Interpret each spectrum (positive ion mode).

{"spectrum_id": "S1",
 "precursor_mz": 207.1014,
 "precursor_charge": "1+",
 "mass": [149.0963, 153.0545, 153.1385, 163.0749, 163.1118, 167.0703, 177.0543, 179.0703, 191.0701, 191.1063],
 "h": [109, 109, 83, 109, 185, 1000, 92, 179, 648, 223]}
The ion is C12H15O3+. RT 10.3 min.
Peak assignments: 149.0963 = C10H13O+ (loss of C2H2O2); 153.0545 = C8H9O3+ (loss of C4H6); 163.0749 = C10H11O2+ (loss of C2H4O); 163.1118 = C11H15O+ (loss of CO2); 167.0703 = C9H11O3+ (loss of C3H4); 177.0543 = C10H9O3+ (loss of C2H6); 179.0703 = C10H11O3+ (loss of C2H4); 191.0701 = C11H11O3+ (loss of CH4)

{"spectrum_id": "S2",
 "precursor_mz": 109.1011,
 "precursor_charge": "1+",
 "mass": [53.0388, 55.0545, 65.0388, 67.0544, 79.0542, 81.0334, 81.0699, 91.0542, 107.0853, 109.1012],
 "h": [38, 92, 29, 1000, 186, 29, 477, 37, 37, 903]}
The ion is C8H13+. RT 10.1 min.
Peak assignments: 55.0545 = C4H7+ (loss of C4H6); 67.0544 = C5H7+ (loss of C3H6); 79.0542 = C6H7+ (loss of C2H6); 81.0699 = C6H9+ (loss of C2H4); 109.1012 = precursor

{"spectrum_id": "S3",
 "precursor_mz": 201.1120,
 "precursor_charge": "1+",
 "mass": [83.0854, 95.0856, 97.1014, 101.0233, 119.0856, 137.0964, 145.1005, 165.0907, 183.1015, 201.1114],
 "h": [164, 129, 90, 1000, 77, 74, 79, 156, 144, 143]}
The ion is C10H17O4+. RT 10.3 min.
Peak assignments: 83.0854 = C6H11+ (loss of C4H6O4); 95.0856 = C7H11+ (loss of C3H6O4); 97.1014 = C7H13+ (loss of C3H4O4); 101.0233 = C4H5O3+ (loss of C6H12O); 119.0856 = C9H11+ (loss of CH6O4); 137.0964 = C9H13O+ (loss of CH2O2 + H2O); 165.0907 = C10H13O2+ (loss of 2 H2O); 183.1015 = C10H15O3+ (loss of H2O); 201.1114 = precursor

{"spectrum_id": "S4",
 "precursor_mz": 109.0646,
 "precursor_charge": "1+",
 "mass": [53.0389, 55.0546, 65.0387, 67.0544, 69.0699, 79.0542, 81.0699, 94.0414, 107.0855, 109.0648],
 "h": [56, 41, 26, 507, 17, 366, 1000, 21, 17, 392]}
The ion is C7H9O+. RT 10.2 min.
Peak assignments: 53.0389 = C4H5+ (loss of C3H4O); 55.0546 = C4H7+ (loss of C3H2O); 67.0544 = C5H7+ (loss of C2H2O); 79.0542 = C6H7+ (loss of CH2O); 81.0699 = C6H9+ (loss of CO); 109.0648 = precursor

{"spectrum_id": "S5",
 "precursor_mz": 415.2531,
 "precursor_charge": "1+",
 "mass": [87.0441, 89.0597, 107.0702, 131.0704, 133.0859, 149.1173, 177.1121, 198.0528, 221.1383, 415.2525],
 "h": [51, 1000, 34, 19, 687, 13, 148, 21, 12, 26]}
Formula C18H38O10, ion [M+H]+. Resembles Nonaethylene glycol (OCCOCCOCCOCCOCCOCCOCCOCCOCCO) but not peak for peak; possibly an isomer. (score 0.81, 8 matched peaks). RT 10.1 min.
Peak assignments: 87.0441 = C4H7O2+; 89.0597 = C4H9O2+; 107.0702 = C4H11O3+; 131.0704 = C6H11O3+; 133.0859 = C6H13O3+; 177.1121 = C8H17O4+; 221.1383 = C10H21O5+ (loss of C8H18O5); 415.2525 = precursor

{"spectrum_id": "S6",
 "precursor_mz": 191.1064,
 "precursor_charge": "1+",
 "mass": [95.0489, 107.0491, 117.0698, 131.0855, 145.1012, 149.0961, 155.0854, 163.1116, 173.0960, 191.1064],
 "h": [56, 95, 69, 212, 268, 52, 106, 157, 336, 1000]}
The ion is C12H15O2+. RT 10.4 min.
Structure candidates, most likely first: 0.09 CCC=Cc1oc(O)c2c1CCC=C2 as [M+H]+; 0.05 O=C1CC2CCC(=O)C2CC=CCCO1 as [M+H-H2O]+; 0.04 O=C(O)CCCCCCC1=CC=CC1=O as [M+H-H2O]+ (in silico); 0.82 something else
Peak assignments: 95.0489 = C6H7O+ (loss of C6H8O); 107.0491 = C7H7O+ (loss of C5H8O); 117.0698 = C9H9+ (loss of C3H6O2); 131.0855 = C10H11+ (loss of C2H4O2); 145.1012 = C11H13+ (loss of CH2O2); 149.0961 = C10H13O+ (loss of C2H2O); 155.0854 = C12H11+ (loss of 2 H2O); 163.1116 = C11H15O+ (loss of CO); 173.0960 = C12H13O+ (loss of H2O); 191.1064 = precursor

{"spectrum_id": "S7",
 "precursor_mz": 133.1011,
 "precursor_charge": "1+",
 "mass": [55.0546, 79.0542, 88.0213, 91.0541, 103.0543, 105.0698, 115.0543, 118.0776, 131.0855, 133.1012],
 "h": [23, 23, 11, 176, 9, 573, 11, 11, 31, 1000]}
The ion is C10H13+. Possibly formed in the source. RT 10.1 min.
Peak assignments: 55.0546 = C4H7+ (loss of C6H6); 79.0542 = C6H7+ (loss of C4H6); 91.0541 = C7H7+ (loss of C3H6); 105.0698 = C8H9+ (loss of C2H4); 133.1012 = precursor

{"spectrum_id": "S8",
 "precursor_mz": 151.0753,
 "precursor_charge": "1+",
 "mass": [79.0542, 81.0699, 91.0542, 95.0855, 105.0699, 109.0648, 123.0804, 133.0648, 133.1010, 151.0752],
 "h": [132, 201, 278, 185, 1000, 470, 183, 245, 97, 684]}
The ion is C9H11O2+. Possibly formed in the source. RT 10.1 min.
Peak assignments: 79.0542 = C6H7+ (loss of C3H4O2); 81.0699 = C6H9+ (loss of C3H2O2); 91.0542 = C7H7+ (loss of C2H4O2); 95.0855 = C7H11+ (loss of C2O2); 105.0699 = C8H9+ (loss of CH2O2); 109.0648 = C7H9O+ (loss of C2H2O); 123.0804 = C8H11O+ (loss of CO); 133.0648 = C9H9O+ (loss of H2O); 151.0752 = precursor

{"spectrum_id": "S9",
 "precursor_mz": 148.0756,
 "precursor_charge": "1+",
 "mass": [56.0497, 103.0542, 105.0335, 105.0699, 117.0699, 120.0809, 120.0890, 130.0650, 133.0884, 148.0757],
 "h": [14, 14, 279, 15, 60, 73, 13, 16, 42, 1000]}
The ion is C9H10NO+. RT 10.2 min.
Peak assignments: 56.0497 = C3H6N+ (loss of C6H4O); 103.0542 = C8H7+ (loss of CH3NO); 105.0335 = C7H5O+ (loss of C2H5N); 105.0699 = C8H9+ (loss of HNCO); 120.0809 = C8H10N+ (loss of CO); 130.0650 = C9H8N+ (loss of H2O); 148.0757 = precursor

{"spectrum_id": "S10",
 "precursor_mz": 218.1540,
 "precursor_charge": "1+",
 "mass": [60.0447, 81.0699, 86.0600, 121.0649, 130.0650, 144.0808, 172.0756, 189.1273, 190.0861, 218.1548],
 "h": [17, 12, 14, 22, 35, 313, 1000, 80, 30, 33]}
Unknown. RT 10.1 min.

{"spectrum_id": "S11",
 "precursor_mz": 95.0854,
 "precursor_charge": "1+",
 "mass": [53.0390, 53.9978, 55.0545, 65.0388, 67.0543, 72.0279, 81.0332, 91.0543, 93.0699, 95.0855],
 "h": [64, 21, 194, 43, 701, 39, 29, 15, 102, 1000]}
The ion is C7H11+. RT 10.2 min.
Peak assignments: 53.0390 = C4H5+ (loss of C3H6); 55.0545 = C4H7+ (loss of C3H4); 65.0388 = C5H5+ (loss of C2H6); 67.0543 = C5H7+ (loss of C2H4); 95.0855 = precursor

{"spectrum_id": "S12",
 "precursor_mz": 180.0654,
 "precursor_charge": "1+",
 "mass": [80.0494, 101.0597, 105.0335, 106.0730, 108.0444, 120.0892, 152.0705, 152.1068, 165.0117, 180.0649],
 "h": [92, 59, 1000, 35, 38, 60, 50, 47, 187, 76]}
The ion is C9H10NO3+. Possibly formed in the source. RT 10.1 min.
Peak assignments: 80.0494 = C5H6N+ (loss of C4H4O3); 105.0335 = C7H5O+ (loss of C2H5NO2); 152.0705 = C8H10NO2+ (loss of CO); 180.0649 = precursor

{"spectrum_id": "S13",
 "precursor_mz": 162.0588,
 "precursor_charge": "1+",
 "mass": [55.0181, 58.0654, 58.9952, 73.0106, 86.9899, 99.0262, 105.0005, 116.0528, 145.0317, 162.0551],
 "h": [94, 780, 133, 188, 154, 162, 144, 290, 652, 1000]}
Unknown. RT 10.2 min.

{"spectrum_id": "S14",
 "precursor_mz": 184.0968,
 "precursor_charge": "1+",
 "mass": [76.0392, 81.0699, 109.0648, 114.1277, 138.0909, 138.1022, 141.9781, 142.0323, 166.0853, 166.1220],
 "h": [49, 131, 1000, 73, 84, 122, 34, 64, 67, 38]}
The ion is C9H14NO3+. Likely class: Carboxylic acids and derivatives. RT 10.3 min.
Peak assignments: 76.0392 = C2H6NO2+ (loss of C7H8O); 81.0699 = C6H9+ (loss of C3H5NO3); 109.0648 = C7H9O+ (loss of C2H5NO2); 138.0909 = C8H12NO+ (loss of CH2O2); 166.0853 = C9H12NO2+ (loss of H2O)

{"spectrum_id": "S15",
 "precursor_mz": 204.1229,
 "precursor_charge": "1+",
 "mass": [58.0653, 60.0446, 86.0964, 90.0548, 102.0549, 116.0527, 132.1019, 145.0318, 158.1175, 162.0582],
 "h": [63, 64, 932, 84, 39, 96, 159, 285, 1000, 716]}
The ion is C9H18NO4+. RT 10.2 min.
Peak assignments: 58.0653 = C3H8N+ (loss of C6H10O4); 60.0446 = C2H6NO+ (loss of C7H12O3); 86.0964 = C5H12N+ (loss of C4H6O4); 90.0548 = C3H8NO2+ (loss of C6H10O2); 132.1019 = C6H14NO2+ (loss of C3H4O2); 158.1175 = C8H16NO2+ (loss of CH2O2)

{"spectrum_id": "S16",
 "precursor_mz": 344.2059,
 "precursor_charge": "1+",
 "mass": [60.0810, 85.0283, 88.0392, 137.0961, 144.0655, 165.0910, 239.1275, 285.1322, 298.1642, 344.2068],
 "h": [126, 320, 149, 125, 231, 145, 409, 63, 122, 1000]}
Fragments are those of a acylcarnitine. Mass fits CAR 10:2;O2, C17H29NO6, as [M+H]+. RT 10.0 min.
Peak assignments: 60.0810 = C3H10N+; 85.0283 = C4H5O2+; 88.0392 = C3H6NO2+; 137.0961 = C9H13O+; 144.0655 = C6H10NO3+; 165.0910 = C10H13O2+ (loss of C7H17NO4); 239.1275 = C13H19O4+ (loss of C4H11NO2); 285.1322 = C14H21O6+ (loss of C3H9N); 298.1642 = C15H24NO5+ (loss of C2H6O); 344.2068 = precursor

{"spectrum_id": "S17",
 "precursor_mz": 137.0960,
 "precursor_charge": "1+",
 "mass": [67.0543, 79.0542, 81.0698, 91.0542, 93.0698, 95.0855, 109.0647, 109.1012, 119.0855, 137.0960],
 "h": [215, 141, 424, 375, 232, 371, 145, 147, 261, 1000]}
The ion is C9H13O+. RT 10.1 min.
Peak assignments: 67.0543 = C5H7+ (loss of C4H6O); 79.0542 = C6H7+ (loss of C3H6O); 81.0698 = C6H9+ (loss of C3H4O); 91.0542 = C7H7+ (loss of C2H6O); 93.0698 = C7H9+ (loss of C2H4O); 95.0855 = C7H11+ (loss of C2H2O); 109.0647 = C7H9O+ (loss of C2H4); 109.1012 = C8H13+ (loss of CO); 119.0855 = C9H11+ (loss of H2O); 137.0960 = precursor

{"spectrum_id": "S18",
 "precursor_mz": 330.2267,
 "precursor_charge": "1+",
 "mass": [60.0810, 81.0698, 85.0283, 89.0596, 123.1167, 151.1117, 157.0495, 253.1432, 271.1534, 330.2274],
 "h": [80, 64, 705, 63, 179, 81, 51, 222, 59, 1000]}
CAR 10:1;O, C17H31NO5, [M+H]+; acylcarnitine by its class-specific fragments. Only the carbons, unsaturation and extra oxygens of the chain are known. RT 10.2 min.
Peak assignments: 60.0810 = C3H10N+; 81.0698 = C6H9+; 85.0283 = C4H5O2+; 123.1167 = C9H15+; 151.1117 = C10H15O+ (loss of C7H17NO4); 157.0495 = C7H9O4+ (loss of C10H23NO); 253.1432 = C14H21O4+ (loss of C3H11NO); 271.1534 = C14H23O5+ (loss of C3H9N); 330.2274 = precursor

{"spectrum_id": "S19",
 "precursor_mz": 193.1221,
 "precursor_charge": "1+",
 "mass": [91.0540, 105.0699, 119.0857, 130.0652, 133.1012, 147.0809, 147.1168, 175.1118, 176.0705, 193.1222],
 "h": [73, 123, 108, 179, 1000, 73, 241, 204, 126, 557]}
The ion is C12H17O2+. RT 10.1 min.
Peak assignments: 91.0540 = C7H7+ (loss of C5H10O2); 105.0699 = C8H9+ (loss of C4H8O2); 119.0857 = C9H11+ (loss of C3H6O2); 133.1012 = C10H13+ (loss of C2H4O2); 147.0809 = C10H11O+ (loss of C2H6O); 147.1168 = C11H15+ (loss of CH2O2); 175.1118 = C12H15O+ (loss of H2O); 193.1222 = precursor

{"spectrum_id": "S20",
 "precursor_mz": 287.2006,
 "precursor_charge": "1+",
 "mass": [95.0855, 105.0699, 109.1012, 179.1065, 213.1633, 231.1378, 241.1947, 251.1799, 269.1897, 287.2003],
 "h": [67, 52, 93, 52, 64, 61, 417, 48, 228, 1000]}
The ion is C19H27O2+. RT 10.2 min.
Peak assignments: 95.0855 = C7H11+ (loss of C12H16O2); 105.0699 = C8H9+ (loss of C11H18O2); 109.1012 = C8H13+ (loss of C11H14O2); 179.1065 = C11H15O2+ (loss of C8H12); 213.1633 = C16H21+ (loss of C3H6O2); 231.1378 = C15H19O2+ (loss of C4H8); 241.1947 = C18H25+ (loss of CH2O2); 251.1799 = C19H23+ (loss of 2 H2O); 269.1897 = C19H25O+ (loss of H2O); 287.2003 = precursor

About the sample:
Source: Homo sapiens
Preparation in this study: UHPLC-MS/MS on Vanquish with Q-Exactive Orbitrap, positive polarity, data-dependent MS2 with different intensity/exclusion settings (IE0, IE1, IE2); pooled reference materials.
Method: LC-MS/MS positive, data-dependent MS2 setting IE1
Material: urine
Treatment: nonsmokers
Dataset: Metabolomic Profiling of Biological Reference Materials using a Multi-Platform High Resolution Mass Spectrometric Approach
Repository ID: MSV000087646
